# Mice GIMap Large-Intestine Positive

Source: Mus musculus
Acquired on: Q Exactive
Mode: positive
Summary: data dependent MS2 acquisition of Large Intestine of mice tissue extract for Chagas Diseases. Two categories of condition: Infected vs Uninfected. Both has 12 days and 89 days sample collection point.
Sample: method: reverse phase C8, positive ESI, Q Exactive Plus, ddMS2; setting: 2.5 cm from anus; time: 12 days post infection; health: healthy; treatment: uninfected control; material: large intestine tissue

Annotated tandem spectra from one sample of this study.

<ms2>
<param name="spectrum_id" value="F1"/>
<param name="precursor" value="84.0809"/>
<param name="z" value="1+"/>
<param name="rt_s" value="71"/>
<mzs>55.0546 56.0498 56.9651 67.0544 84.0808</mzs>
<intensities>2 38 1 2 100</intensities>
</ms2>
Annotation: The ion is C5H10N+. Possibly formed in the source. (p = 1.00).
Peak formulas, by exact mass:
- 84.0808 = precursor
- 67.0544 = C5H7+ (NH3 lost)
- 56.0498 = C3H6N+ (C2H4 lost)
- 55.0546 = C4H7+ (CH3N lost)

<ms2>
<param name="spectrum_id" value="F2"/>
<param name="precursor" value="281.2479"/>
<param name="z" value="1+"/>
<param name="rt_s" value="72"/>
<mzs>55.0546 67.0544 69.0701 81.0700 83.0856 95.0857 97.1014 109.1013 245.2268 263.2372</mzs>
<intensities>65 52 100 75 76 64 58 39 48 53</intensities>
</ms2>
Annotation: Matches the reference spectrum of FA 18:2: C18H32O2, ion [M+H]+. Belongs to fatty acid.
Peak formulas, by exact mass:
- 263.2372 = C18H31O+ (H2O lost)
- 245.2268 = C18H29+ (2 H2O lost)
- 109.1013 = C8H13+ (C10H20O2 lost)
- 97.1014 = C7H13+ (C11H20O2 lost)
- 95.0857 = C7H11+ (C11H22O2 lost)
- 83.0856 = C6H11+ (C12H22O2 lost)
- 81.0700 = C6H9+
- 69.0701 = C5H9+
- 67.0544 = C5H7+
- 55.0546 = C4H7+

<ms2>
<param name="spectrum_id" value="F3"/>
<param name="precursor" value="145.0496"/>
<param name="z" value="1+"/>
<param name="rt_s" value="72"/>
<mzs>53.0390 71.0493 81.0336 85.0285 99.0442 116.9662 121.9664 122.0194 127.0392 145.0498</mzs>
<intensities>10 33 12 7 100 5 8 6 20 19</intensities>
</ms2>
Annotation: The ion is C6H9O4+. (p = 1.00).
Peak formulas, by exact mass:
- 145.0498 = precursor
- 127.0392 = C6H7O3+ (H2O lost)
- 99.0442 = C5H7O2+ (CH2O2 lost)
- 85.0285 = C4H5O2+ (C2H4O2 lost)
- 81.0336 = C5H5O+ (CH2O2 + H2O lost)
- 71.0493 = C4H7O+ (C2H2O3 lost)
- 53.0390 = C4H5+ (C2H4O4 lost)

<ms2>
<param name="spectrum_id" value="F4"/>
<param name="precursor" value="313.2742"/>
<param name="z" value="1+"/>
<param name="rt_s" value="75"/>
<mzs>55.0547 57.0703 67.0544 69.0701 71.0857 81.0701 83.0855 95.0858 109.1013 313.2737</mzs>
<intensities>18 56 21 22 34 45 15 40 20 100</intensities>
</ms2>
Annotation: Formula only (level 4): ion C19H37O3+; adduct uncertain.
Peak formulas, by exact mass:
- 313.2737 = precursor
- 109.1013 = C8H13+
- 95.0858 = C7H11+
- 83.0855 = C6H11+
- 81.0701 = C6H9+
- 71.0857 = C5H11+
- 69.0701 = C5H9+
- 67.0544 = C5H7+
- 57.0703 = C4H9+
- 55.0547 = C4H7+

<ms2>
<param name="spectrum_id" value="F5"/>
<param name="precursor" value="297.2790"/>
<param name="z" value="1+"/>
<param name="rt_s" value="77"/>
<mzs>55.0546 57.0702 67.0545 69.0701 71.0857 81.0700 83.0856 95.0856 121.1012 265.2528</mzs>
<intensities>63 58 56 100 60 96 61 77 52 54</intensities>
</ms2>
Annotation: Best formula C19H36O2 as [M+H]+; not identified further.
Peak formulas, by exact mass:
- 265.2528 = C18H33O+ (CH4O lost)
- 121.1012 = C9H13+ (C10H24O2 lost)
- 95.0856 = C7H11+
- 83.0856 = C6H11+
- 81.0700 = C6H9+
- 71.0857 = C5H11+
- 69.0701 = C5H9+
- 67.0545 = C5H7+
- 57.0702 = C4H9+
- 55.0546 = C4H7+

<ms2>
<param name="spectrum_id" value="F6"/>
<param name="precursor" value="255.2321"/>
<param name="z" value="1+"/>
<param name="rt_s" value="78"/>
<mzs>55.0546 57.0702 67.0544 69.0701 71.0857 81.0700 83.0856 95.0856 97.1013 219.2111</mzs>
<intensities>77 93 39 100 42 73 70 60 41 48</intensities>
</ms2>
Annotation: 16-hydroxypalmitic acid, C16H32O3, [M+H-H2O]+, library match (level 2). SMILES O=C(O)CCCCCCCCCCCCCCCO Lipid shorthand: FA 16:0;O. Branching and double-bond position are not determined by this spectrum. (Fatty Acyls).
Peak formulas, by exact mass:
- 219.2111 = C16H27+ (2 H2O lost)
- 97.1013 = C7H13+ (C9H18O2 lost)
- 95.0856 = C7H11+ (C9H20O2 lost)
- 83.0856 = C6H11+ (C10H20O2 lost)
- 81.0700 = C6H9+ (C10H22O2 lost)
- 71.0857 = C5H11+ (C11H20O2 lost)
- 69.0701 = C5H9+ (C11H22O2 lost)
- 67.0544 = C5H7+ (C11H24O2 lost)
- 57.0702 = C4H9+ (C12H22O2 lost)
- 55.0546 = C4H7+

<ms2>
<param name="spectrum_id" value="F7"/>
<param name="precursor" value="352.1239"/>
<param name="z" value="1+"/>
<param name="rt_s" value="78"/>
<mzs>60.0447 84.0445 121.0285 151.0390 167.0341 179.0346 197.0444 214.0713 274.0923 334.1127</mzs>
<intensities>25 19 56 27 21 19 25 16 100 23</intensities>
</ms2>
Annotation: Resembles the [M+H]+ spectrum of Aceneuramic acid (CC(=O)NC(C(O)CC(=O)C(=O)O)C(O)C(O)C(O)CO, m/z 310.1133); the precursor differs by +C2H2O. So [M+H]+ of C13H21NO10. Likely change: an acetyl group added. The scaffold is a hypothesis.
Peak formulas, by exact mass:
- 334.1127 = C13H20NO9+ (H2O lost)
- 274.0923 = C11H16NO7+ (C2H6O3 lost)
- 214.0713 = C9H12NO5+ (C4H10O5 lost)
- 179.0346 = C9H7O4+ (C4H15NO6 lost)
- 167.0341 = C8H7O4+ (C5H15NO6 lost)
- 151.0390 = C8H7O3+
- 121.0285 = C7H5O2+
- 84.0445 = C4H6NO+
- 60.0447 = C2H6NO+

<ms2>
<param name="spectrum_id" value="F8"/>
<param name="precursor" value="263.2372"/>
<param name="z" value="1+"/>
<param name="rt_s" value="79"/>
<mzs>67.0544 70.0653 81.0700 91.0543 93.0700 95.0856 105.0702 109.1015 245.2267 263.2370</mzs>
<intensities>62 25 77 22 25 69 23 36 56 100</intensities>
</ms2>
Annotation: Formula only (level 4): ion C18H31O+; adduct uncertain.
Peak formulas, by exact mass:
- 263.2370 = precursor
- 245.2267 = C18H29+ (H2O lost)
- 109.1015 = C8H13+ (C10H18O lost)
- 105.0702 = C8H9+ (C10H22O lost)
- 95.0856 = C7H11+ (C11H20O lost)
- 93.0700 = C7H9+ (C11H22O lost)
- 91.0543 = C7H7+ (C11H24O lost)
- 81.0700 = C6H9+ (C12H22O lost)
- 67.0544 = C5H7+ (C13H24O lost)

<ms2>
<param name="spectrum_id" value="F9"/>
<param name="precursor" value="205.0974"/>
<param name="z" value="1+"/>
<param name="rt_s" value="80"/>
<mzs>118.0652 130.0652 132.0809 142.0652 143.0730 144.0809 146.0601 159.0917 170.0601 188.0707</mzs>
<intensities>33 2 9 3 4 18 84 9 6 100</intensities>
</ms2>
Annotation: Putatively Tryptophan (C11H12N2O2, [M+H]+): NC(Cc1c[nH]c2ccccc12)C(=O)O The isomer O=C(O)CNCc1c[nH]c2ccccc12 fits about as well. Compound class: Indoles and derivatives.
Peak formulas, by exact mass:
- 188.0707 = C11H10NO2+ (NH3 lost)
- 170.0601 = C11H8NO+ (H2O + NH3 lost)
- 159.0917 = C10H11N2+ (CH2O2 lost)
- 146.0601 = C9H8NO+ (C2H5NO lost)
- 144.0809 = C10H10N+ (CH3NO2 lost)
- 142.0652 = C10H8N+ (CH5NO2 lost)
- 132.0809 = C9H10N+ (C2H3NO2 lost)
- 130.0652 = C9H8N+ (C2H5NO2 lost)
- 118.0652 = C8H8N+ (C3H5NO2 lost)

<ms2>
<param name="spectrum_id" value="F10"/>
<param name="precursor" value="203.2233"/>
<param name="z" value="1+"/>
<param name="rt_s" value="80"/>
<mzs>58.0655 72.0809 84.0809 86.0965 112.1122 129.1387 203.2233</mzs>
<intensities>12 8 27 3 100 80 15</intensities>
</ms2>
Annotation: C10H26N4, seen as [M+H]+. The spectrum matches Spermine, C(CCN)NCCCCNCCCN (MSI level 2). Belongs to Organonitrogen compounds.
Peak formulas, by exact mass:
- 203.2233 = precursor
- 129.1387 = C7H17N2+ (piece *CCCCNCCCN)
- 84.0809 = C5H10N+ (C5H17N3 lost)
- 72.0809 = C4H10N+ (C6H17N3 lost)
- 58.0655 = C3H8N+ (C7H19N3 lost)

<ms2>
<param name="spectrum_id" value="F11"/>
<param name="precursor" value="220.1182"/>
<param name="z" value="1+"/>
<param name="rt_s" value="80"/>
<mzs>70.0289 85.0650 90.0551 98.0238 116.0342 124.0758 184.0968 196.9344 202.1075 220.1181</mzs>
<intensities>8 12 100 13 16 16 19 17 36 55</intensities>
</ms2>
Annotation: C9H17NO5, seen as [M+H]+. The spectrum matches pantothenic acid, CC(C)(CO)C(O)C(=O)NCCC(=O)O (MSI level 2). Class: Organic oxygen compounds / Organooxygen compounds.
Peak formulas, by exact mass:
- 220.1181 = precursor
- 202.1075 = C9H16NO4+ (H2O lost)
- 184.0968 = C9H14NO3+ (2 H2O lost)
- 124.0758 = C7H10NO+ (C2H8O4 lost)
- 116.0342 = C4H6NO3+ (piece *C(=O)NCCC(=O)O)
- 98.0238 = C4H4NO2+ (C5H14O3 lost)
- 90.0551 = C3H8NO2+ (C6H10O3 lost)
- 85.0650 = C5H9O+ (C4H9NO4 lost)
- 70.0289 = C3H4NO+ (C6H14O4 lost)

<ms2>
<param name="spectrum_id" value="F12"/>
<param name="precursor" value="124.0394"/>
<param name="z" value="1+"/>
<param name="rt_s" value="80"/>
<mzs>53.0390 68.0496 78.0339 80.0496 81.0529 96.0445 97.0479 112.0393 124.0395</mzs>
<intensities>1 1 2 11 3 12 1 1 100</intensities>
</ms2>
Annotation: Neutral formula C6H5NO2 ([M+H]+); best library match nicotinic acid, SMILES n1cccc(C(=O)O)c1. Could also be Isonicotinic acid (O=C(O)c1ccncc1). Class: Organoheterocyclic compounds > Pyridines and derivatives.
Peak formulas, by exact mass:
- 124.0395 = precursor
- 96.0445 = C5H6NO+ (CO lost)
- 80.0496 = C5H6N+ (CO2 lost)
- 78.0339 = C5H4N+ (CH2O2 lost)
- 68.0496 = C4H6N+ (C2O2 lost)
- 53.0390 = C4H5+ (C2HNO2 lost)

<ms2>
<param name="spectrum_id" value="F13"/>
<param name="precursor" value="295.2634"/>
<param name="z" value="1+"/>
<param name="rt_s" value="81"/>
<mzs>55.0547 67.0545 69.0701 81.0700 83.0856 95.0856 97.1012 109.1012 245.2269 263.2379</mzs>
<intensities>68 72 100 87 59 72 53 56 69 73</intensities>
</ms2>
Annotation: C19H36O3, seen as [M+H-H2O]+: FA 18:1;O methyl ester. The places of the oxygens and of any double bond are not determined. (fatty acid ester).
Peak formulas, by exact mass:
- 263.2379 = C18H31O+ (CH4O lost)
- 245.2269 = C18H29+ (CH6O2 lost)
- 109.1012 = C8H13+ (C11H22O2 lost)
- 97.1012 = C7H13+ (C12H22O2 lost)
- 95.0856 = C7H11+
- 83.0856 = C6H11+
- 81.0700 = C6H9+
- 69.0701 = C5H9+
- 67.0545 = C5H7+
- 55.0547 = C4H7+

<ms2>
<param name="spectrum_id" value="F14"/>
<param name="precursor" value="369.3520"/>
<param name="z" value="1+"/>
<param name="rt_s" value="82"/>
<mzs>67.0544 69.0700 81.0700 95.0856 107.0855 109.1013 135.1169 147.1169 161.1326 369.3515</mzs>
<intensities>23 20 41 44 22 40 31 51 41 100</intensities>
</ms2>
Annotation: The ion is C27H45+. Class: Steroids and steroid derivatives. (p = 1.00).
Peak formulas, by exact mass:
- 369.3515 = precursor
- 161.1326 = C12H17+
- 147.1169 = C11H15+
- 135.1169 = C10H15+
- 109.1013 = C8H13+
- 107.0855 = C8H11+
- 95.0856 = C7H11+
- 81.0700 = C6H9+
- 69.0700 = C5H9+
- 67.0544 = C5H7+

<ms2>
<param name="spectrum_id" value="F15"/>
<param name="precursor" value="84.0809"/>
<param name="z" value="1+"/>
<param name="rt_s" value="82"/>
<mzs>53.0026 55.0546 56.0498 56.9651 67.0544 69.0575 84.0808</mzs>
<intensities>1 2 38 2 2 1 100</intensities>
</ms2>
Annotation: The ion is C5H10N+. (p = 1.00).
Peak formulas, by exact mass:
- 84.0808 = precursor
- 67.0544 = C5H7+ (NH3 lost)
- 56.0498 = C3H6N+ (C2H4 lost)
- 55.0546 = C4H7+ (CH3N lost)

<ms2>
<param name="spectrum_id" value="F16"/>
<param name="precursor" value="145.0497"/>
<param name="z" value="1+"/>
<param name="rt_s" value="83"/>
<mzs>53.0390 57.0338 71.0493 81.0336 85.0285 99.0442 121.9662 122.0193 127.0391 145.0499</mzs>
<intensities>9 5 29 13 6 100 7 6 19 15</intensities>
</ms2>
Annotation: The ion is C6H9O4+. (p = 1.00).
Peak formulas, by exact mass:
- 145.0499 = precursor
- 127.0391 = C6H7O3+ (H2O lost)
- 99.0442 = C5H7O2+ (CH2O2 lost)
- 85.0285 = C4H5O2+ (C2H4O2 lost)
- 81.0336 = C5H5O+ (CH2O2 + H2O lost)
- 71.0493 = C4H7O+ (C2H2O3 lost)
- 57.0338 = C3H5O+ (C3H4O3 lost)
- 53.0390 = C4H5+ (C2H4O4 lost)

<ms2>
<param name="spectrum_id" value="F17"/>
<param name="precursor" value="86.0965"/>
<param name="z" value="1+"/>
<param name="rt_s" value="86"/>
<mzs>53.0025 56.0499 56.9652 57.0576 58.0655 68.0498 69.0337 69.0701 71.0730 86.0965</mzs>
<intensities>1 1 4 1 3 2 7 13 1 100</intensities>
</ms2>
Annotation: The ion is C5H12N+. Possibly formed in the source. (p = 1.00).
Peak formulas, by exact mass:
- 86.0965 = precursor
- 69.0701 = C5H9+ (NH3 lost)
- 58.0655 = C3H8N+ (C2H4 lost)
- 56.0499 = C3H6N+ (C2H6 lost)

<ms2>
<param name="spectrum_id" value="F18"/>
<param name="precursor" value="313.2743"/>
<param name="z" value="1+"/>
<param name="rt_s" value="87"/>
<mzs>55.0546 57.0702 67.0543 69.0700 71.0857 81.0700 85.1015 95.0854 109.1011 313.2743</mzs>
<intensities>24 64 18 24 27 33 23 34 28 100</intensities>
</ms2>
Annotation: Formula only (level 4): ion C19H37O3+; adduct uncertain.
Peak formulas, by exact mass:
- 313.2743 = precursor
- 109.1011 = C8H13+
- 95.0854 = C7H11+
- 85.1015 = C6H13+
- 81.0700 = C6H9+
- 71.0857 = C5H11+
- 69.0700 = C5H9+
- 67.0543 = C5H7+
- 57.0702 = C4H9+
- 55.0546 = C4H7+

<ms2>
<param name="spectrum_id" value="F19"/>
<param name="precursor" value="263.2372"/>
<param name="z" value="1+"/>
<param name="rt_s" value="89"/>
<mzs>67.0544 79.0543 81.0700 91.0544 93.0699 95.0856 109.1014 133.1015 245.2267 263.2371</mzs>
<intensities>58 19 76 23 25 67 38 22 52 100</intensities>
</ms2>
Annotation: Precursor ion composition C18H31O+; no structure assigned.
Peak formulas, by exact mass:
- 263.2371 = precursor
- 245.2267 = C18H29+ (H2O lost)
- 133.1015 = C10H13+ (C8H18O lost)
- 109.1014 = C8H13+ (C10H18O lost)
- 95.0856 = C7H11+ (C11H20O lost)
- 93.0699 = C7H9+ (C11H22O lost)
- 91.0544 = C7H7+ (C11H24O lost)
- 81.0700 = C6H9+ (C12H22O lost)
- 79.0543 = C6H7+ (C12H24O lost)
- 67.0544 = C5H7+ (C13H24O lost)

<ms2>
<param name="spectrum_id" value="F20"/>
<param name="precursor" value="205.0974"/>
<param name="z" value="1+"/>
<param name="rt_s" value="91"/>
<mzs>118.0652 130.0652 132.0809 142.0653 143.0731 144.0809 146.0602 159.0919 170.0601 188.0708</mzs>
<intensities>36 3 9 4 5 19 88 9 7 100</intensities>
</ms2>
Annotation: Putatively Tryptophan (C11H12N2O2, [M+H]+): NC(Cc1c[nH]c2ccccc12)C(=O)O. (Organoheterocyclic compounds > Indoles and derivatives).
Peak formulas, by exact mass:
- 188.0708 = C11H10NO2+ (NH3 lost)
- 170.0601 = C11H8NO+ (H2O + NH3 lost)
- 159.0919 = C10H11N2+ tryptophan immonium
- 146.0602 = C9H8NO+ (C2H5NO lost)
- 144.0809 = C10H10N+ (CH3NO2 lost)
- 142.0653 = C10H8N+ (CH5NO2 lost)
- 132.0809 = C9H10N+ (piece *Cc1c[nH]c2ccccc12)
- 130.0652 = C9H8N+ indolylmethyl (quinolinium)
- 118.0652 = C8H8N+ (piece *c1c[nH]c2ccccc12)

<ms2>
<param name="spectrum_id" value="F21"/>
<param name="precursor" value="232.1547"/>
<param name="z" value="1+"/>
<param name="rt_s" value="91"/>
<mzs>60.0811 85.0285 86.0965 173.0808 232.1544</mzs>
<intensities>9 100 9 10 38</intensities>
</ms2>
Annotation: acylcarnitine; CAR 4:0; C11H21NO4; [M+H]+.
Peak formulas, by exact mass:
- 232.1544 = precursor
- 173.0808 = C8H13O4+ (C3H9N lost)
- 86.0965 = C5H12N+ (C6H10O4 lost)
- 85.0285 = C4H5O2+ (C7H17NO2 lost)
- 60.0811 = C3H10N+ (C8H12O4 lost)

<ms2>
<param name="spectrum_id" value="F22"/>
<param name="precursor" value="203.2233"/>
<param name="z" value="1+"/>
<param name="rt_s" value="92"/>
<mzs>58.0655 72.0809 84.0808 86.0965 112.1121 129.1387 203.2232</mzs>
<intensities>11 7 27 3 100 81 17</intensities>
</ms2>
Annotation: [M+H]+ of Spermine (C10H26N4); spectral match. NCCCNCCCCNCCCN. (Organic nitrogen compounds / Organonitrogen compounds).
Peak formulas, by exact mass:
- 203.2232 = precursor
- 129.1387 = C7H17N2+ (piece *CCCCNCCCN)
- 84.0808 = C5H10N+ (C5H17N3 lost)
- 72.0809 = C4H10N+ (C6H17N3 lost)
- 58.0655 = C3H8N+ (C7H19N3 lost)

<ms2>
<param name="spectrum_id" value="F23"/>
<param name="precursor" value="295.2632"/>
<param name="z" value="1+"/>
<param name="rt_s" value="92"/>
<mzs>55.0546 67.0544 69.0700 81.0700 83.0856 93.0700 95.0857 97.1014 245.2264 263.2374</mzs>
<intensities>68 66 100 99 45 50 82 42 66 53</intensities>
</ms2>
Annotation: Lipid FA 18:1;O methyl ester (C19H36O3, [M+H-H2O]+), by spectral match. The places of the oxygens and of any double bond are not determined. Belongs to fatty acid ester.
Peak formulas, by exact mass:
- 263.2374 = C18H31O+ (CH4O lost)
- 245.2264 = C18H29+ (CH6O2 lost)
- 97.1014 = C7H13+ (C12H22O2 lost)
- 95.0857 = C7H11+
- 93.0700 = C7H9+
- 83.0856 = C6H11+
- 81.0700 = C6H9+
- 69.0700 = C5H9+
- 67.0544 = C5H7+
- 55.0546 = C4H7+

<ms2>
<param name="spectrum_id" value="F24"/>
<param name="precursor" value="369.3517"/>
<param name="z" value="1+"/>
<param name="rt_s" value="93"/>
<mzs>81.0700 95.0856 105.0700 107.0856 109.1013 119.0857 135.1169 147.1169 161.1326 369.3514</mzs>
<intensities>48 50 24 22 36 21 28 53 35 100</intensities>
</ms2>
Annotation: The ion is C27H45+. Class: Steroids and steroid derivatives. (p = 1.00).
Peak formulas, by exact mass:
- 369.3514 = precursor
- 161.1326 = C12H17+
- 147.1169 = C11H15+
- 135.1169 = C10H15+
- 119.0857 = C9H11+
- 109.1013 = C8H13+
- 107.0856 = C8H11+
- 105.0700 = C8H9+
- 95.0856 = C7H11+
- 81.0700 = C6H9+

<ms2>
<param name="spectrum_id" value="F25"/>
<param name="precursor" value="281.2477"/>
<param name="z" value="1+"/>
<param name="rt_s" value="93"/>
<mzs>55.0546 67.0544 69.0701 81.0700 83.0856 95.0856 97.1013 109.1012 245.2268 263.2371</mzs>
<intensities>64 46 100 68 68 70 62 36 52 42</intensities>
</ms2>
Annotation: C18H32O2, seen as [M+H]+: FA 18:2. (fatty acid).
Peak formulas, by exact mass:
- 263.2371 = C18H31O+ (H2O lost)
- 245.2268 = C18H29+ (2 H2O lost)
- 109.1012 = C8H13+ (C10H20O2 lost)
- 97.1013 = C7H13+ (C11H20O2 lost)
- 95.0856 = C7H11+ (C11H22O2 lost)
- 83.0856 = C6H11+ (C12H22O2 lost)
- 81.0700 = C6H9+
- 69.0701 = C5H9+
- 67.0544 = C5H7+
- 55.0546 = C4H7+

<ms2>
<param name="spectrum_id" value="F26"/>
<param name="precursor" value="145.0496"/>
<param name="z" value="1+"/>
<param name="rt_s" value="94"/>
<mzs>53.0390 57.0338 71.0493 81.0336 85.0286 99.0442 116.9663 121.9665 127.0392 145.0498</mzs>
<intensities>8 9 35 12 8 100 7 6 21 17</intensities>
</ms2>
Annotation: The ion is C6H9O4+. (p = 1.00).
Peak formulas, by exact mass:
- 145.0498 = precursor
- 127.0392 = C6H7O3+ (H2O lost)
- 99.0442 = C5H7O2+ (CH2O2 lost)
- 85.0286 = C4H5O2+ (C2H4O2 lost)
- 81.0336 = C5H5O+ (CH2O2 + H2O lost)
- 71.0493 = C4H7O+ (C2H2O3 lost)
- 57.0338 = C3H5O+ (C3H4O3 lost)
- 53.0390 = C4H5+ (C2H4O4 lost)

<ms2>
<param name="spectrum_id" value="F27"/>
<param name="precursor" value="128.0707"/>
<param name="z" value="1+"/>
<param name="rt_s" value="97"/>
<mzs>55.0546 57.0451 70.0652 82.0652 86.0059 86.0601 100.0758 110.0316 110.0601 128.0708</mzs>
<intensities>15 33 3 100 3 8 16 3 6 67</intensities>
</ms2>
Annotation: The ion is C6H10NO2+. (p = 1.00).
Peak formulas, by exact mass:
- 128.0708 = precursor
- 110.0601 = C6H8NO+ (H2O lost)
- 100.0758 = C5H10NO+ (CO lost)
- 86.0601 = C4H8NO+ (C2H2O lost)
- 82.0652 = C5H8N+ (CH2O2 lost)
- 55.0546 = C4H7+ (C2H3NO2 lost)

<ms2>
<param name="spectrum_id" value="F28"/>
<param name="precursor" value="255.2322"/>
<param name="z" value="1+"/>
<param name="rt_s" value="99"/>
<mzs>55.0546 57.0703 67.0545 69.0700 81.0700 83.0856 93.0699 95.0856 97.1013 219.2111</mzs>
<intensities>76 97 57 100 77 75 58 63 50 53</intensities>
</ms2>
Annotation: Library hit: 16-hydroxypalmitic acid; C16H32O3; [M+H-H2O]+; O=C(O)CCCCCCCCCCCCCCCO. Lipid shorthand: FA 16:0;O. Branching and double-bond position are not determined by this spectrum. Belongs to Fatty Acyls.
Peak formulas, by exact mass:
- 219.2111 = C16H27+ (2 H2O lost)
- 97.1013 = C7H13+ (C9H18O2 lost)
- 95.0856 = C7H11+ (C9H20O2 lost)
- 93.0699 = C7H9+ (C9H22O2 lost)
- 83.0856 = C6H11+ (C10H20O2 lost)
- 81.0700 = C6H9+ (C10H22O2 lost)
- 69.0700 = C5H9+ (C11H22O2 lost)
- 67.0545 = C5H7+ (C11H24O2 lost)
- 57.0703 = C4H9+ (C12H22O2 lost)
- 55.0546 = C4H7+

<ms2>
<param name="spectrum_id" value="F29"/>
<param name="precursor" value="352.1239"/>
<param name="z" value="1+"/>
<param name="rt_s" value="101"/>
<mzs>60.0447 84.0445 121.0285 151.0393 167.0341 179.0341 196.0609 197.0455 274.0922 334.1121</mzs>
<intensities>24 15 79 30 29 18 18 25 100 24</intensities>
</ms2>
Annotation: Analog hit: Aceneuramic acid | CC(=O)NC(C(O)CC(=O)C(=O)O)C(O)C(O)C(O)CO | [M+H]+ | delta +42.0106 | +C2H2O. Ion C13H22NO10+, neutral C13H21NO10. Treat the relationship as a lead only.
Peak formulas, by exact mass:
- 274.0922 = C11H16NO7+ (C2H6O3 lost)
- 179.0341 = C9H7O4+ (C4H15NO6 lost)
- 167.0341 = C8H7O4+ (C5H15NO6 lost)
- 151.0393 = C8H7O3+
- 121.0285 = C7H5O2+
- 84.0445 = C4H6NO+
- 60.0447 = C2H6NO+

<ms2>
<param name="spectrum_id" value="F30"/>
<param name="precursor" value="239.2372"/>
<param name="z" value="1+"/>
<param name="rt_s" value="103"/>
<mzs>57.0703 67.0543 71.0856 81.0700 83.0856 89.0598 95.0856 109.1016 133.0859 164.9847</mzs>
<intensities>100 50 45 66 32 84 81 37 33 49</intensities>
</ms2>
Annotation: The ion is C16H31O+. (p = 1.00).
Candidates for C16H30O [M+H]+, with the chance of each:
- 7% hexadec-1-yn-3-ol, C#CC(O)CCCCCCCCCCCCC
- 4% hexadec-1-en-5-one, C=CCCC(=O)CCCCCCCCCCC
- 89% something else
Peak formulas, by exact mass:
- 109.1016 = C8H13+ (C8H18O lost)
- 95.0856 = C7H11+ (C9H20O lost)
- 83.0856 = C6H11+ (C10H20O lost)
- 81.0700 = C6H9+ (C10H22O lost)
- 71.0856 = C5H11+ (C11H20O lost)
- 67.0543 = C5H7+ (C11H24O lost)
- 57.0703 = C4H9+ (C12H22O lost)
